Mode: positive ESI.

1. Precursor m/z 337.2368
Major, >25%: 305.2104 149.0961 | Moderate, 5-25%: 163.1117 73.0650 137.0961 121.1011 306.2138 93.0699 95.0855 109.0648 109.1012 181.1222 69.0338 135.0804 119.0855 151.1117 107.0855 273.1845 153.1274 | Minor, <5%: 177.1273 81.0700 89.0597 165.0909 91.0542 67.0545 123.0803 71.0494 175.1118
Likely formula C20H32O4 ([M+H]+, ion C20H33O4+). Confidence 0.94. RT = 5.0 min.
Peaks:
- m/z 305.2104 C19H29O3+ (CH4O lost)
- m/z 273.1845 C18H25O2+ (C2H8O2 lost)
- m/z 181.1222 C11H17O2+
- m/z 177.1273 C12H17O+
- m/z 163.1117 C11H15O+
- m/z 153.1274 C10H17O+
- m/z 151.1117 C10H15O+
- m/z 149.0961 C10H13O+
- m/z 137.0961 C9H13O+
- m/z 135.0804 C9H11O+
- m/z 121.1011 C9H13+
- m/z 119.0855 C9H11+
- m/z 109.1012 C8H13+
- m/z 109.0648 C7H9O+
- m/z 107.0855 C8H11+
- m/z 95.0855 C7H11+
- m/z 93.0699 C7H9+
- m/z 81.0700 C6H9+
- m/z 73.0650 C4H9O+
- m/z 69.0338 C4H5O+

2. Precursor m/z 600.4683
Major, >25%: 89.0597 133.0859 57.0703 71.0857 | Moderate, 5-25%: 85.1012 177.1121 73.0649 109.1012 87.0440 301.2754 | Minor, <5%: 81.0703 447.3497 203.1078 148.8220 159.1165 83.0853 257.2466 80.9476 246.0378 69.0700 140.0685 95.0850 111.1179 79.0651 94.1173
Neutral formula C30H62O10 ([M+NH4]+); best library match Polidocanol, SMILES CCCCCCCCCCCCOCCOCCOCCOCCOCCOCCOCCOCCOCCO. The spectrum does not place double bonds or branches. Compound class: Organic oxygen compounds > Organooxygen compounds. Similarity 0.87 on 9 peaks. RT = 4.9 min.
Peaks:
- m/z 301.2754 C18H37O3+
- m/z 257.2466 C16H33O2+
- m/z 177.1121 C8H17O4+
- m/z 133.0859 C6H13O3+
- m/z 89.0597 C4H9O2+
- m/z 85.1012 C6H13+
- m/z 73.0649 C4H9O+
- m/z 71.0857 C5H11+
- m/z 57.0703 C4H9+

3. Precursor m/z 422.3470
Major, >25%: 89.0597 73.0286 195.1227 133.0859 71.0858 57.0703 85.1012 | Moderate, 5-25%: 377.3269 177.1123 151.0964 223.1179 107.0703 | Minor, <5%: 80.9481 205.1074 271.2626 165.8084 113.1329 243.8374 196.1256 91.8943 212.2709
Likely formula C22H44O6 ([M+NH4]+, ion C22H48NO6+). Class: Carboxylic acids and derivatives. Confidence 0.94. RT = 5.6 min.
Candidates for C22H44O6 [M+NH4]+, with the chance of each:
- CCCCCCCCCCCCCOCCOCCOCCOCCOC=O (in silico) (0.20)
- other (0.80)
Peaks:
- m/z 377.3269 C21H45O5+ (CH3NO lost)
- m/z 223.1179 C9H19O6+
- m/z 195.1227 C8H19O5+
- m/z 151.0964 C6H15O4+
- m/z 107.0703 C4H11O3+
- m/z 85.1012 C6H13+
- m/z 73.0286 C3H5O2+
- m/z 71.0858 C5H11+
- m/z 57.0703 C4H9+

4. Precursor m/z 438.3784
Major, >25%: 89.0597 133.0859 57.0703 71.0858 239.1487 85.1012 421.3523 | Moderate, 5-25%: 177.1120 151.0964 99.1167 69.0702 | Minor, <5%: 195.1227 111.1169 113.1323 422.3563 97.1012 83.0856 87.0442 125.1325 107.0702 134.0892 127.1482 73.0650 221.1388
Likely formula C23H48O6 ([M+NH4]+, ion C23H52NO6+). Class: Organooxygen compounds. Confidence 0.99. RT = 4.9 min.
Candidates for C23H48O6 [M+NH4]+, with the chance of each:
- 2-[2-[2-[2-(2-tridecoxyethoxy)ethoxy]ethoxy]ethoxy]ethanol, CCCCCCCCCCCCCOCCOCCOCCOCCOCCO (0.30)
- other (0.70)
Peaks:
- m/z 421.3523 C23H49O6+ (NH3 lost)
- m/z 239.1487 C10H23O6+
- m/z 195.1227 C8H19O5+
- m/z 151.0964 C6H15O4+
- m/z 111.1169 C8H15+
- m/z 99.1167 C7H15+
- m/z 85.1012 C6H13+
- m/z 71.0858 C5H11+
- m/z 69.0702 C5H9+
- m/z 57.0703 C4H9+

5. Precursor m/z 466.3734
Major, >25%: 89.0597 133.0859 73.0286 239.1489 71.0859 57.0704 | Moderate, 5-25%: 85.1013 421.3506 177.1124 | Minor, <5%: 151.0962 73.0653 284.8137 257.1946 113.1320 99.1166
Likely formula C24H48O7 ([M+NH4]+, ion C24H52NO7+). Confidence 0.90. RT = 5.5 min.
Candidates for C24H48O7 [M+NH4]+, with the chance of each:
- CCCCCCCCCCCCCC(=O)OCCOCCOCCOCCOCCO (0.07)
- CCCCCCCCCCCCCOCCOCCOCCOCCOCCOC=O (in silico) (0.07)
- CCCCCCCCCCCCOCCOCCOCCOCCOCCOC(C)=O (0.04)
- other (0.82)
Peaks:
- m/z 421.3506 C23H49O6+ (CH3NO lost)
- m/z 239.1489 C10H23O6+
- m/z 85.1013 C6H13+
- m/z 73.0286 C3H5O2+
- m/z 71.0859 C5H11+
- m/z 57.0704 C4H9+

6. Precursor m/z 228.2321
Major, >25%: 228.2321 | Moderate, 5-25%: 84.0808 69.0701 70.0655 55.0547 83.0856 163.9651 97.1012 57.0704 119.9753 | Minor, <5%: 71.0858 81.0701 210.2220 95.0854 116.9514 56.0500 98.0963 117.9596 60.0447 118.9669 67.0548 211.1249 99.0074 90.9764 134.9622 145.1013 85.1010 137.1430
Likely formula C14H29NO ([M+H]+, ion C14H30NO+). Confidence 0.89. RT = 5.4 min.
Peaks:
- m/z 228.2321 C14H30NO+ (precursor)
- m/z 210.2220 C14H28N+ (H2O lost)
- m/z 98.0963 C6H12N+
- m/z 97.1012 C7H13+
- m/z 95.0854 C7H11+
- m/z 85.1010 C6H13+
- m/z 84.0808 C5H10N+
- m/z 83.0856 C6H11+
- m/z 81.0701 C6H9+
- m/z 71.0858 C5H11+
- m/z 70.0655 C4H8N+
- m/z 69.0701 C5H9+
- m/z 67.0548 C5H7+
- m/z 60.0447 C2H6NO+
- m/z 57.0704 C4H9+
- m/z 56.0500 C3H6N+
- m/z 55.0547 C4H7+

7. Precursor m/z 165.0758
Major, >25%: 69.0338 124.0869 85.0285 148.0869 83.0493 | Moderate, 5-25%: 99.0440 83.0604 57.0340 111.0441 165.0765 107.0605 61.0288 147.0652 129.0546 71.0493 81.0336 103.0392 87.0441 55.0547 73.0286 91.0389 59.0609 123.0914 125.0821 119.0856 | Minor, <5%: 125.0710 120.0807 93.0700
Likely formula C6H12O5 ([M+H]+, ion C6H13O5+). Class: Organooxygen compounds. Confidence 0.91. RT = 5.1 min.
Candidates, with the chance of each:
- 1,5-anhydro-glucitol, OCC1OCC(O)C(O)C1O as [M+H]+ (0.06)
- 2-[(1R)-1,2-dihydroxyethyl]oxolane-3,4-diol, OCC(O)C1OCC(O)C1O as [M+H]+ (0.05)
- Mannitol, OCC(O)C(O)C(O)C(O)CO as [M+H-H2O]+ (0.04)
- Arabino-2-deoxyhexose, OCC1OC(O)CC(O)C1O as [M+H]+ (0.04)
- other (0.81)
Peaks:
- m/z 165.0765 C6H13O5+ (precursor)
- m/z 147.0652 C6H11O4+ (H2O lost)
- m/z 129.0546 C6H9O3+ (2 H2O lost)
- m/z 111.0441 C6H7O2+ (3 H2O lost)
- m/z 103.0392 C4H7O3+ (C2H6O2 lost)
- m/z 99.0440 C5H7O2+ (CH6O3 lost)
- m/z 91.0389 C3H7O3+ (C3H6O2 lost)
- m/z 87.0441 C4H7O2+ (C2H6O3 lost)
- m/z 85.0285 C4H5O2+ (C2H8O3 lost)
- m/z 83.0493 C5H7O+ (CH6O4 lost)
- m/z 81.0336 C5H5O+ (CH8O4 lost)
- m/z 73.0286 C3H5O2+ (C3H8O3 lost)
- m/z 71.0493 C4H7O+ (C2H6O4 lost)
- m/z 69.0338 C4H5O+ (C2H8O4 lost)
- m/z 61.0288 C2H5O2+
- m/z 57.0340 C3H5O+
- m/z 55.0547 C4H7+

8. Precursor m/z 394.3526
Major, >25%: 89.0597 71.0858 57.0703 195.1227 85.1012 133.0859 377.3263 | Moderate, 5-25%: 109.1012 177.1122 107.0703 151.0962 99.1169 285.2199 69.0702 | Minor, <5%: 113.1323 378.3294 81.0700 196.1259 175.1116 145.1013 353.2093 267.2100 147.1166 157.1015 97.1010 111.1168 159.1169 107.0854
Likely formula C21H44O5 ([M+NH4]+, ion C21H48NO5+). Class: Organooxygen compounds. Confidence 0.98. RT = 4.9 min.
Candidates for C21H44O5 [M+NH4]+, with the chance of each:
- 2-[2-[2-(2-tridecoxyethoxy)ethoxy]ethoxy]ethanol, CCCCCCCCCCCCCOCCOCCOCCOCCO (0.30)
- 2-[2-[2-[2-(11-methyldodecoxy)ethoxy]ethoxy]ethoxy]ethanol, CC(C)CCCCCCCCCCOCCOCCOCCOCCO (0.05)
- other (0.65)
Peaks:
- m/z 377.3263 C21H45O5+ (NH3 lost)
- m/z 195.1227 C8H19O5+
- m/z 151.0962 C6H15O4+
- m/z 113.1323 C8H17+
- m/z 109.1012 C8H13+
- m/z 107.0703 C4H11O3+
- m/z 99.1169 C7H15+
- m/z 85.1012 C6H13+
- m/z 71.0858 C5H11+
- m/z 69.0702 C5H9+
- m/z 57.0703 C4H9+

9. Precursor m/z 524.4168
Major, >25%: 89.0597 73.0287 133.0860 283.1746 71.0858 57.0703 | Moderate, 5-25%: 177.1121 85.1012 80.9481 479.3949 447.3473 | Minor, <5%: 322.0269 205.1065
Likely formula C27H54O8 ([M+NH4]+, ion C27H58NO8+). Class: Carboxylic acids and derivatives. Confidence 0.96. RT = 5.7 min.
Candidates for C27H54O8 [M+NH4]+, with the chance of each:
- CCCCCCCCCCCCCCOCCOCCOCCOCCOCCOCCOC=O (in silico) (0.14)
- other (0.86)
Peaks:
- m/z 479.3949 C26H55O7+ (CH3NO lost)
- m/z 283.1746 C12H27O7+
- m/z 205.1065 C9H17O5+
- m/z 85.1012 C6H13+
- m/z 73.0287 C3H5O2+
- m/z 71.0858 C5H11+
- m/z 57.0703 C4H9+

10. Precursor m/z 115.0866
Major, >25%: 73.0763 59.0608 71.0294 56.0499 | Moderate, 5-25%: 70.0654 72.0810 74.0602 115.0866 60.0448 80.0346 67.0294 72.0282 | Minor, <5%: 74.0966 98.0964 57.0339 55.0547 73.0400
Likely formula C5H10N2O ([M+H]+, ion C5H11N2O+). Confidence 0.90. RT = 5.7 min.
Candidates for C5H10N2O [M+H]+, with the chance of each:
- N-(1-aminopropylidene)acetamide, CCC(N)=NC(C)=O (0.06)
- N-ethanimidoyl-N-methylacetamide, CC(=N)N(C)C(C)=O (0.05)
- other (0.89)
Peaks:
- m/z 115.0866 C5H11N2O+ (precursor)
- m/z 74.0602 C3H8NO+ (C2H3N lost)
- m/z 73.0763 C3H9N2+ (C2H2O lost)
- m/z 72.0810 C4H10N+ (HNCO lost)
- m/z 70.0654 C4H8N+ (CH3NO lost)
- m/z 67.0294 C3H3N2+ (C2H8O lost)
- m/z 60.0448 C2H6NO+ (C3H5N lost)
- m/z 59.0608 C2H7N2+ (C3H4O lost)
- m/z 56.0499 C3H6N+ (C2H5NO lost)

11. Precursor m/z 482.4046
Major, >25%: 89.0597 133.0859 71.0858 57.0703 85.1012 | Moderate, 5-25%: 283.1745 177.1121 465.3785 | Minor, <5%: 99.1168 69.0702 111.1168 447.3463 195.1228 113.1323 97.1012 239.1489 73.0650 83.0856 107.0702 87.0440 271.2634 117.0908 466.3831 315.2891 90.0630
Likely formula C25H52O7 ([M+NH4]+, ion C25H56NO7+). Class: Organooxygen compounds. Confidence 1.00. RT = 4.9 min.
Candidates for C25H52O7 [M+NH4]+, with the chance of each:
- CCCCCCCCCCCCCOCCOCCOCCOCCOCCOCCO (0.30)
- CC(C)CCCCCCCCCCOCCOCCOCCOCCOCCOCCO (0.11)
- other (0.59)
Peaks:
- m/z 465.3785 C25H53O7+ (NH3 lost)
- m/z 283.1745 C12H27O7+
- m/z 99.1168 C7H15+
- m/z 85.1012 C6H13+
- m/z 71.0858 C5H11+
- m/z 69.0702 C5H9+
- m/z 57.0703 C4H9+

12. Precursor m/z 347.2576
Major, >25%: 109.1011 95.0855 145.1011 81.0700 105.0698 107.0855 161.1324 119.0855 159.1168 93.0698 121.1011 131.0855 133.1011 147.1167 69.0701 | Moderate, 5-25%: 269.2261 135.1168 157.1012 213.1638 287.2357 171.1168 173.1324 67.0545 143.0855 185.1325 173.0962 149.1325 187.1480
Ion formula C22H35O3+; adduct and structure open. Confidence 1.00. RT = 4.6 min.
Peaks:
- m/z 287.2357 C20H31O+ (C2H4O2 lost)
- m/z 269.2261 C20H29+ (C2H6O3 lost)
- m/z 213.1638 C16H21+
- m/z 187.1480 C14H19+
- m/z 185.1325 C14H17+
- m/z 173.1324 C13H17+
- m/z 173.0962 C12H13O+
- m/z 171.1168 C13H15+
- m/z 161.1324 C12H17+
- m/z 159.1168 C12H15+
- m/z 157.1012 C12H13+
- m/z 149.1325 C11H17+
- m/z 147.1167 C11H15+
- m/z 145.1011 C11H13+
- m/z 143.0855 C11H11+
- m/z 135.1168 C10H15+
- m/z 133.1011 C10H13+
- m/z 131.0855 C10H11+
- m/z 121.1011 C9H13+
- m/z 119.0855 C9H11+
- m/z 109.1011 C8H13+
- m/z 107.0855 C8H11+
- m/z 105.0698 C8H9+
- m/z 95.0855 C7H11+
- m/z 93.0698 C7H9+
- m/z 81.0700 C6H9+
- m/z 69.0701 C5H9+
- m/z 67.0545 C5H7+

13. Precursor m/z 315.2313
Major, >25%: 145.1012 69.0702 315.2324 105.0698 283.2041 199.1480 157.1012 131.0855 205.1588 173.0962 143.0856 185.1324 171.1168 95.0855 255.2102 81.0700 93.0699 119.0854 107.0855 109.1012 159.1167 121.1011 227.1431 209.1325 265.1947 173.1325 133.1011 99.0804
Ion formula C21H31O2+; adduct and structure open. Confidence 1.00. RT = 4.9 min.
Peaks:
- m/z 315.2324 C21H31O2+ (precursor)
- m/z 283.2041 C20H27O+ (CH4O lost)
- m/z 265.1947 C20H25+ (CH6O2 lost)
- m/z 255.2102 C19H27+ (C2H4O2 lost)
- m/z 227.1431 C16H19O+ (C5H12O lost)
- m/z 205.1588 C14H21O+
- m/z 199.1480 C15H19+
- m/z 185.1324 C14H17+
- m/z 173.1325 C13H17+
- m/z 173.0962 C12H13O+
- m/z 171.1168 C13H15+
- m/z 159.1167 C12H15+
- m/z 157.1012 C12H13+
- m/z 145.1012 C11H13+
- m/z 143.0856 C11H11+
- m/z 133.1011 C10H13+
- m/z 131.0855 C10H11+
- m/z 121.1011 C9H13+
- m/z 119.0854 C9H11+
- m/z 109.1012 C8H13+
- m/z 107.0855 C8H11+
- m/z 105.0698 C8H9+
- m/z 99.0804 C6H11O+
- m/z 95.0855 C7H11+
- m/z 93.0699 C7H9+
- m/z 81.0700 C6H9+
- m/z 69.0702 C5H9+

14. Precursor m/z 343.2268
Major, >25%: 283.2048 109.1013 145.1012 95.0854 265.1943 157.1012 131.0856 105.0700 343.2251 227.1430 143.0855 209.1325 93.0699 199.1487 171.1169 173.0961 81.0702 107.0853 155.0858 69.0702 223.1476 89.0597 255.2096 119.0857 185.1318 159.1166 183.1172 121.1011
Ion formula C22H31O3+; adduct and structure open. Confidence 1.00. RT = 5.1 min.
Peaks:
- m/z 343.2251 C22H31O3+ (precursor)
- m/z 283.2048 C20H27O+ (C2H4O2 lost)
- m/z 265.1943 C20H25+ (C2H6O3 lost)
- m/z 255.2096 C19H27+ (C3H4O3 lost)
- m/z 227.1430 C16H19O+
- m/z 223.1476 C17H19+
- m/z 209.1325 C16H17+
- m/z 199.1487 C15H19+
- m/z 185.1318 C14H17+
- m/z 183.1172 C14H15+
- m/z 173.0961 C12H13O+
- m/z 171.1169 C13H15+
- m/z 159.1166 C12H15+
- m/z 157.1012 C12H13+
- m/z 155.0858 C12H11+
- m/z 145.1012 C11H13+
- m/z 143.0855 C11H11+
- m/z 131.0856 C10H11+
- m/z 121.1011 C9H13+
- m/z 119.0857 C9H11+
- m/z 109.1013 C8H13+
- m/z 107.0853 C8H11+
- m/z 105.0700 C8H9+
- m/z 95.0854 C7H11+
- m/z 93.0699 C7H9+
- m/z 81.0702 C6H9+
- m/z 69.0702 C5H9+

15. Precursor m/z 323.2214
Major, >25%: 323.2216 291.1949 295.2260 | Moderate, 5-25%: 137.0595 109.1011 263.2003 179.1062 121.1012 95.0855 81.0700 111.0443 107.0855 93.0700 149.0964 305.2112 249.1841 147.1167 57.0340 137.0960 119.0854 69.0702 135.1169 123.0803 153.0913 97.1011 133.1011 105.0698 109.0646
Ion formula C19H31O4+; adduct and structure open. Confidence 1.00. RT = 5.0 min.
Peaks:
- m/z 323.2216 C19H31O4+ (precursor)
- m/z 305.2112 C19H29O3+ (H2O lost)
- m/z 295.2260 C18H31O3+ (CO lost)
- m/z 291.1949 C18H27O3+ (CH4O lost)
- m/z 263.2003 C17H27O2+ (C2H4O2 lost)
- m/z 249.1841 C16H25O2+ (C3H6O2 lost)
- m/z 179.1062 C11H15O2+
- m/z 153.0913 C9H13O2+
- m/z 149.0964 C10H13O+
- m/z 147.1167 C11H15+
- m/z 137.0960 C9H13O+
- m/z 137.0595 C8H9O2+
- m/z 135.1169 C10H15+
- m/z 133.1011 C10H13+
- m/z 123.0803 C8H11O+
- m/z 121.1012 C9H13+
- m/z 119.0854 C9H11+
- m/z 111.0443 C6H7O2+
- m/z 109.1011 C8H13+
- m/z 109.0646 C7H9O+
- m/z 107.0855 C8H11+
- m/z 105.0698 C8H9+
- m/z 97.1011 C7H13+
- m/z 95.0855 C7H11+
- m/z 93.0700 C7H9+
- m/z 81.0700 C6H9+
- m/z 69.0702 C5H9+
- m/z 57.0340 C3H5O+

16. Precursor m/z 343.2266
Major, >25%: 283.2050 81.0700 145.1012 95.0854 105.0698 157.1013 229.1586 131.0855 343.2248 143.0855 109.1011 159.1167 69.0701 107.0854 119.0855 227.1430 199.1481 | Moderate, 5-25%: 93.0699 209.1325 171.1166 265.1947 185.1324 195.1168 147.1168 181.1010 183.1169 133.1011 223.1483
Ion formula C22H31O3+; adduct and structure open. Confidence 1.00. RT = 4.6 min.
Peaks:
- m/z 343.2248 C22H31O3+ (precursor)
- m/z 283.2050 C20H27O+ (C2H4O2 lost)
- m/z 265.1947 C20H25+ (C2H6O3 lost)
- m/z 229.1586 C16H21O+
- m/z 227.1430 C16H19O+
- m/z 223.1483 C17H19+
- m/z 209.1325 C16H17+
- m/z 199.1481 C15H19+
- m/z 195.1168 C15H15+
- m/z 185.1324 C14H17+
- m/z 183.1169 C14H15+
- m/z 181.1010 C14H13+
- m/z 171.1166 C13H15+
- m/z 159.1167 C12H15+
- m/z 157.1013 C12H13+
- m/z 147.1168 C11H15+
- m/z 145.1012 C11H13+
- m/z 143.0855 C11H11+
- m/z 133.1011 C10H13+
- m/z 131.0855 C10H11+
- m/z 119.0855 C9H11+
- m/z 109.1011 C8H13+
- m/z 107.0854 C8H11+
- m/z 105.0698 C8H9+
- m/z 95.0854 C7H11+
- m/z 93.0699 C7H9+
- m/z 81.0700 C6H9+
- m/z 69.0701 C5H9+

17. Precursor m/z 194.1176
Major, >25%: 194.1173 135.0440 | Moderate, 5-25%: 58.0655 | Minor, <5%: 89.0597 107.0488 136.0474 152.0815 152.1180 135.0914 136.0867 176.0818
Ion formula C11H16NO2+; adduct and structure open. Confidence 1.00. RT = 5.7 min.
Candidates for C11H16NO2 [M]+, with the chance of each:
- (4-carboxyphenyl)methyl-trimethylazanium, C[N+](C)(C)Cc1ccc(C(=O)O)cc1 (0.41)
- other (0.59)
Peaks:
- m/z 194.1173 C11H16NO2+ (precursor)
- m/z 135.0440 C8H7O2+ (C3H9N lost)
- m/z 107.0488 C7H7O+ (C4H9NO lost)
- m/z 58.0655 C3H8N+

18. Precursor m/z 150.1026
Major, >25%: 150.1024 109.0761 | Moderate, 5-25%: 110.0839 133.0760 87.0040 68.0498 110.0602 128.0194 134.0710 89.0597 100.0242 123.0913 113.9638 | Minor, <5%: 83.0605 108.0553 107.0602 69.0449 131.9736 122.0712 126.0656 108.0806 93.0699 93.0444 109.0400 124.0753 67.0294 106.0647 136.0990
Ion formula C8H12N3+; adduct and structure open. Confidence 0.99. RT = 5.7 min.
Peaks:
- m/z 150.1024 C8H12N3+ (precursor)
- m/z 134.0710 C7H8N3+ (CH4 lost)
- m/z 133.0760 C8H9N2+ (NH3 lost)
- m/z 123.0913 C7H11N2+ (HCN lost)
- m/z 122.0712 C6H8N3+ (C2H4 lost)
- m/z 109.0761 C6H9N2+ (C2H3N lost)
- m/z 108.0806 C7H10N+ (CH2N2 lost)
- m/z 108.0553 C5H6N3+ (C3H6 lost)
- m/z 107.0602 C6H7N2+ (C2H5N lost)
- m/z 93.0699 C7H9+ (CH3N3 lost)
- m/z 83.0605 C4H7N2+ (C4H5N lost)
- m/z 69.0449 C3H5N2+ (C5H7N lost)
- m/z 68.0498 C4H6N+ (C4H6N2 lost)

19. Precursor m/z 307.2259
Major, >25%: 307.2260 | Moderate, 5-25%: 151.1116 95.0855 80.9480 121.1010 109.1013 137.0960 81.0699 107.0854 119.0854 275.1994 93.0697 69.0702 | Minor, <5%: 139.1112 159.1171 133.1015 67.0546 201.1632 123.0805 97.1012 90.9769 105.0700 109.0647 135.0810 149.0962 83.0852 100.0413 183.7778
Ion formula C19H31O3+; adduct and structure open. Confidence 1.00. RT = 5.4 min.
Peaks:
- m/z 307.2260 C19H31O3+ (precursor)
- m/z 275.1994 C18H27O2+ (CH4O lost)
- m/z 201.1632 C15H21+
- m/z 159.1171 C12H15+
- m/z 151.1116 C10H15O+
- m/z 149.0962 C10H13O+
- m/z 139.1112 C9H15O+
- m/z 137.0960 C9H13O+
- m/z 135.0810 C9H11O+
- m/z 133.1015 C10H13+
- m/z 123.0805 C8H11O+
- m/z 121.1010 C9H13+
- m/z 119.0854 C9H11+
- m/z 109.1013 C8H13+
- m/z 109.0647 C7H9O+
- m/z 107.0854 C8H11+
- m/z 105.0700 C8H9+
- m/z 97.1012 C7H13+
- m/z 95.0855 C7H11+
- m/z 93.0697 C7H9+
- m/z 83.0852 C6H11+
- m/z 81.0699 C6H9+
- m/z 69.0702 C5H9+
- m/z 67.0546 C5H7+

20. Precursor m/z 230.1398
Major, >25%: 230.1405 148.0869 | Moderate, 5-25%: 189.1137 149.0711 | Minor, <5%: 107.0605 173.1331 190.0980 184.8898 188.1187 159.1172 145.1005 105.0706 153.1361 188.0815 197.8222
Ion formula C12H16N5+; adduct and structure open. Confidence 0.94. RT = 5.6 min.
Peaks:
- m/z 230.1405 C12H16N5+ (precursor)
- m/z 189.1137 C10H13N4+ (C2H3N lost)
- m/z 188.1187 C11H14N3+ (CH2N2 lost)
- m/z 148.0869 C8H10N3+ (C4H6N2 lost)
- m/z 107.0605 C6H7N2+
- m/z 105.0706 C8H9+

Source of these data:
Source given for the study: environmental samples
MS platform: Q Exactive
Preparation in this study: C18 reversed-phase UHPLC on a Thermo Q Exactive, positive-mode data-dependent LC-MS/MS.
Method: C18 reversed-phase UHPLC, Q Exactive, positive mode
Project: EMP 500 Metabolomics
Repository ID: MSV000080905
